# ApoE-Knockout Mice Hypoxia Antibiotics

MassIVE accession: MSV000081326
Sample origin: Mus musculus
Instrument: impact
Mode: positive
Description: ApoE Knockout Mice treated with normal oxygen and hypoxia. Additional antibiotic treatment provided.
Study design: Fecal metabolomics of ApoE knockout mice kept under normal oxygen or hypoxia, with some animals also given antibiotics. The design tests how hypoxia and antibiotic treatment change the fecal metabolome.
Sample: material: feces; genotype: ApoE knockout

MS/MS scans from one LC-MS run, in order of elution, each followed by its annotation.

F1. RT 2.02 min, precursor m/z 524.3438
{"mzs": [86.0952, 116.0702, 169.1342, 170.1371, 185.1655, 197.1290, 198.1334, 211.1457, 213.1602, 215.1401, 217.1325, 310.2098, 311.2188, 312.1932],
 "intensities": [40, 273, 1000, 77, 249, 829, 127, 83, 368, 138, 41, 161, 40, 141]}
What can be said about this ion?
C26H46N5O6+; most likely C26H45N5O6 as [M+H]+. No structure assigned. Likely class: Polypeptides.
Chance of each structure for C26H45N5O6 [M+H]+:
  CC(C)CC(NC(=O)C(N)C(C)C)C(=O)N1CCCC1C(=O)NC(C(=O)N1CCCC1C(=O)O)C(C)C (45%)
  CCC(C)C(NC(=O)C(N)C(C)C)C(=O)N1CCCC1C(=O)NC(C(=O)N1CCCC1C(=O)O)C(C)C (in silico) (5%)
  none of these (50%)
Annotated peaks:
  m/z 116.0702 C5H10NO2+
  m/z 169.1342 C9H17N2O+
  m/z 185.1655 C10H21N2O+
  m/z 197.1290 C10H17N2O2+
  m/z 213.1602 C11H21N2O2+
  m/z 215.1401 C10H19N2O3+
  m/z 310.2098 C11H28N5O5+

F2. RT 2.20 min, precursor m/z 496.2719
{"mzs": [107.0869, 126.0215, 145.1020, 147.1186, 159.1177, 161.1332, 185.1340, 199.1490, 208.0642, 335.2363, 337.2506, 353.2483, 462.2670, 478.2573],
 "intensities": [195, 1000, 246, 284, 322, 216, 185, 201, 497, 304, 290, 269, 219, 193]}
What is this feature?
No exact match. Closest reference: taurohyocholic acid, CC(CCC(=O)NCCS(=O)(=O)O)C1CCC2C3C(O)C(O)C4CC(O)CCC4(C)C3CCC12C ([M+H-H2O]+ 498.2884), shifted by -2.0157 (-H2). Ion formula C26H42NO6S+. The scaffold is a hypothesis.
Annotated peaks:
  m/z 126.0215 C2H8NO3S+
  m/z 145.1020 C11H13+
  m/z 159.1177 C12H15+
  m/z 161.1332 C12H17+
  m/z 199.1490 C15H19+
  m/z 208.0642 C7H14NO4S+
  m/z 335.2363 C24H31O+
  m/z 337.2506 C24H33O+
  m/z 353.2483 C24H33O2+

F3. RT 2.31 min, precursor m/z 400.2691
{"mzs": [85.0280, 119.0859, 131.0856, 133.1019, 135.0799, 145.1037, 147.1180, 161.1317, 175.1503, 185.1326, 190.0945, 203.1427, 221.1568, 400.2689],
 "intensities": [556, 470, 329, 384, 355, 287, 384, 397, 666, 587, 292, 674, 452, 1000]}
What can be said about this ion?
acylcarnitine; CAR 14:2;O2; C21H37NO6; [M+H]+. The places of the oxygens and of any double bond are not determined.
Annotated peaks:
  m/z 85.0280 C4H5O2+
  m/z 119.0859 C9H11+
  m/z 131.0856 C10H11+
  m/z 133.1019 C10H13+
  m/z 135.0799 C9H11O+
  m/z 147.1180 C11H15+
  m/z 161.1317 C12H17+
  m/z 185.1326 C14H17+
  m/z 203.1427 C14H19O+
  m/z 400.2689 precursor

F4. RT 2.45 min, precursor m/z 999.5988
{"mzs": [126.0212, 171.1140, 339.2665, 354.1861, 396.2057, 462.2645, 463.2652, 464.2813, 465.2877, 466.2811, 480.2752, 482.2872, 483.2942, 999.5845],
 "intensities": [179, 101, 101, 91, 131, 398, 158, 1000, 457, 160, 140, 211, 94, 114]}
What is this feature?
The ion is C52H91N2O12S2+. Likely class: Steroids and steroid derivatives.
Chance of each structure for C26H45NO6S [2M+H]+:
  Taurochenodeoxycholic acid, CC(CCC(=O)NCCS(=O)(=O)O)C1CCC2C3C(O)CC4CC(O)CCC4(C)C3CCC12C (30%)
  Taurodeoxycholic acid, CC(CCC(=O)NCCS(=O)(=O)O)C1CCC2C3CCC4CC(O)CCC4(C)C3CC(O)C12C (13%)
  CC(CCC(=O)NCCS(=O)(=O)O)C1CCC2C3C(O)CC4CCCCC4(C)C3CC(O)C12C (5%)
  none of these (52%)
Annotated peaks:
  m/z 171.1140 C8H15N2O2+
  m/z 354.1861 C25H24NO+
  m/z 396.2057 C17H34NO7S+

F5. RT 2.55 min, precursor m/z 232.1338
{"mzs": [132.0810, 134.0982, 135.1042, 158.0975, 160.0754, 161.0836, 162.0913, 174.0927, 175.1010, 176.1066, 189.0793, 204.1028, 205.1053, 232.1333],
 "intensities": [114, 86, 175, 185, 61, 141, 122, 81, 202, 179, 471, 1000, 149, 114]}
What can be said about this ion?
The ion is C14H18NO2+.
Chance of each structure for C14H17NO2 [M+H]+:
  6-ethoxy-2,2,4-trimethylquinolin-8-one, CCOC1=CC(=O)C2=NC(C)(C)C=C(C)C2=C1 (16%)
  none of these (84%)
Annotated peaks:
  m/z 132.0810 C9H10N+
  m/z 135.1042 C9H13N+•
  m/z 158.0975 C11H12N+
  m/z 160.0754 C10H10NO+
  m/z 161.0836 C10H11NO+•
  m/z 162.0913 C10H12NO+
  m/z 176.1066 C11H14NO+
  m/z 189.0793 C11H11NO2+•
  m/z 204.1028 C12H14NO2+
  m/z 232.1333 precursor

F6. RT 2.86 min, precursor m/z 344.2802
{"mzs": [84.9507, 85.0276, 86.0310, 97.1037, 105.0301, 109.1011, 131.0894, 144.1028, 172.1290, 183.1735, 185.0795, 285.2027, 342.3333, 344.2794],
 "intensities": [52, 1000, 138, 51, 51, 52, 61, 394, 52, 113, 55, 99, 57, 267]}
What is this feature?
The ion is C19H38NO4+. Likely class: Fatty Acyls.
Annotated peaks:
  m/z 85.0276 C4H5O2+
  m/z 109.1011 C8H13+
  m/z 144.1028 C7H14NO2+
  m/z 183.1735 C12H23O+
  m/z 344.2794 precursor

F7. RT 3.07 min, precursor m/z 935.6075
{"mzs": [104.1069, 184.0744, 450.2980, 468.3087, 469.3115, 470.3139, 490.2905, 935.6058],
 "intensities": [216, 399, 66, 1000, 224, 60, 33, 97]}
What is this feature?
The ion is C44H93N2O14P2+. Likely class: Glycerophospholipids.
Annotated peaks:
  m/z 104.1069 C5H14NO+
  m/z 184.0744 C5H15NO4P+
  m/z 935.6058 precursor

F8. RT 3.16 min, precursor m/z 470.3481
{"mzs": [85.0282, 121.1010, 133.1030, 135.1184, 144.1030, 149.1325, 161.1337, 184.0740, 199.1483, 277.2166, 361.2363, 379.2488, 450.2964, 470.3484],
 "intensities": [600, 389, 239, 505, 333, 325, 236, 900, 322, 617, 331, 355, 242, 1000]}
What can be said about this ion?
Fragments are those of a acylcarnitine. Mass fits CAR 19:2;O2, C26H47NO6, as [M+H]+.
Annotated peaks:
  m/z 85.0282 C4H5O2+
  m/z 121.1010 C9H13+
  m/z 144.1030 C7H14NO2+
  m/z 149.1325 C11H17+
  m/z 161.1337 C12H17+
  m/z 184.0740 C9H12O4+•
  m/z 199.1483 C15H19+
  m/z 277.2166 C18H29O2+
  m/z 470.3484 precursor

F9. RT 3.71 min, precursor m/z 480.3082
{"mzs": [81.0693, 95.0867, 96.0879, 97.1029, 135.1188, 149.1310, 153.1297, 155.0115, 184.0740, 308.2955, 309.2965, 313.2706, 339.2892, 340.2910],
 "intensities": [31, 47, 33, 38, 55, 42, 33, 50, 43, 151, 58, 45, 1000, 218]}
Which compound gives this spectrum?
[M+H]+ of LPE 18:1, C23H46NO7P (rule-based lipid annotation).
Annotated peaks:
  m/z 95.0867 C7H11+
  m/z 155.0115 C3H8O5P+
  m/z 308.2955 C20H38NO+
  m/z 339.2892 C21H39O3+

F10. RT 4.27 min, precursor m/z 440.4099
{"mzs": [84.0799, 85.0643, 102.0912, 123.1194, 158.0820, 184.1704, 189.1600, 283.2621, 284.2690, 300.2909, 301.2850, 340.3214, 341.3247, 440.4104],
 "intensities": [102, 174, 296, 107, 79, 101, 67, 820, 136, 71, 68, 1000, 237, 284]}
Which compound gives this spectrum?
C27H54NO3+; most likely C27H53NO3 as [M+H]+. No structure assigned.
Chance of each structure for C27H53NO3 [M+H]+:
  CCCCCCCCCCCCCCCC(=O)OCCN1C(C)(C)CC(O)CC1(C)C (in silico) (20%)
  none of these (80%)
Annotated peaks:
  m/z 84.0799 C5H10N+
  m/z 85.0643 C5H9O+
  m/z 102.0912 C5H12NO+
  m/z 158.0820 C7H12NO3+
  m/z 184.1704 C11H22NO+
  m/z 283.2621 C18H35O2+
  m/z 300.2909 C18H38NO2+
  m/z 340.3214 C21H42NO2+
  m/z 440.4104 precursor

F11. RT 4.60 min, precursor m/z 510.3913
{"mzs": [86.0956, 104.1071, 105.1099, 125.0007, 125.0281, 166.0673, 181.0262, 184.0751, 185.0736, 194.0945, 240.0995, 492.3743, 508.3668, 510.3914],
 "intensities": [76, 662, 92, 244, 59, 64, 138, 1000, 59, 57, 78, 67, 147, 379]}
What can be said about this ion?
Tentative: LPC O-18:0 (C26H56NO6P, [M+H]+). (ether lysophosphatidylcholine).
Annotated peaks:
  m/z 104.1071 C5H14NO+
  m/z 125.0007 C2H6O4P+
  m/z 181.0262 C5H10O5P+
  m/z 240.0995 C8H19NO5P+
  m/z 510.3914 precursor

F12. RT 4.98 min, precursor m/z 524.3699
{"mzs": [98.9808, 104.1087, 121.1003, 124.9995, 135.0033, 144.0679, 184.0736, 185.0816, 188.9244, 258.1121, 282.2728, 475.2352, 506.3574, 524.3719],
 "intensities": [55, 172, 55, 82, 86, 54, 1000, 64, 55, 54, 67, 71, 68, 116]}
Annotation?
The ion is C26H55NO7P+. Likely class: Glycerophospholipids.
Annotated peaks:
  m/z 121.1003 C9H13+
  m/z 124.9995 C2H6O4P+
  m/z 184.0736 C5H15NO4P+
  m/z 185.0816 C9H13O4+
  m/z 506.3574 C26H53NO6P+
  m/z 524.3719 precursor

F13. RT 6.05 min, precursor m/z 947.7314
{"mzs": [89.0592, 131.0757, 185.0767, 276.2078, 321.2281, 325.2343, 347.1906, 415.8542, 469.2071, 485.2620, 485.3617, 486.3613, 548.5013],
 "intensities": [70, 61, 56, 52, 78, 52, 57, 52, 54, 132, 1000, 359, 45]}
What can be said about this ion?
The ion is C58H100NaO8+. This ion alone may not settle the call.
Annotated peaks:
  m/z 321.2281 C16H33O6+
  m/z 325.2343 C17H34NaO4+

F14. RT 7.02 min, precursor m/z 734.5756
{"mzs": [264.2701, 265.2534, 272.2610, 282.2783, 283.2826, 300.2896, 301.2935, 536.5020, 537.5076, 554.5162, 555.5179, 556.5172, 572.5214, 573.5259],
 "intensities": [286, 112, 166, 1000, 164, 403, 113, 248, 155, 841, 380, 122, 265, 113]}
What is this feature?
C40H80NO10+; most likely C40H79NO10 as [M+H]+. No structure assigned. Likely class: Sphingolipids.
Annotated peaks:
  m/z 264.2701 C18H34N+
  m/z 265.2534 C18H33O+
  m/z 282.2783 C18H36NO+
  m/z 300.2896 C18H38NO2+
  m/z 536.5020 C34H66NO3+
  m/z 554.5162 C34H68NO4+
  m/z 572.5214 C34H70NO5+

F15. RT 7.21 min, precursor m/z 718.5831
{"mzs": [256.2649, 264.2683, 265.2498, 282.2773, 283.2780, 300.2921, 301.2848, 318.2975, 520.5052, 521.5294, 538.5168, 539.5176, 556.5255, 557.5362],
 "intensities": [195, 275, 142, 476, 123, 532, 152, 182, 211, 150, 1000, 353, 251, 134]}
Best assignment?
C40H80NO9+; most likely C40H79NO9 as [M+H]+. No structure assigned. Likely class: Fatty Acyls.
Annotated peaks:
  m/z 256.2649 C16H34NO+
  m/z 264.2683 C18H34N+
  m/z 282.2773 C18H36NO+
  m/z 521.5294 C35H69O2+
  m/z 538.5168 C34H68NO3+
  m/z 556.5255 C38H68O2+•

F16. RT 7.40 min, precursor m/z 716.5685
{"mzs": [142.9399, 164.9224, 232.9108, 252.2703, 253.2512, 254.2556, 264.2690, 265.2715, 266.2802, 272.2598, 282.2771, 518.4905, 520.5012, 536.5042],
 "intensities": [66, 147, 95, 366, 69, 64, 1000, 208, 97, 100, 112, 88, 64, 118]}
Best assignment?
C40H78NO9+; most likely C40H77NO9 as [M+H]+. No structure assigned. Likely class: Sphingolipids.
Annotated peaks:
  m/z 252.2703 C17H34N+
  m/z 253.2512 C17H33O+
  m/z 264.2690 C18H34N+
  m/z 272.2598 C16H34NO2+
  m/z 518.4905 C34H64NO2+
  m/z 536.5042 C34H66NO3+
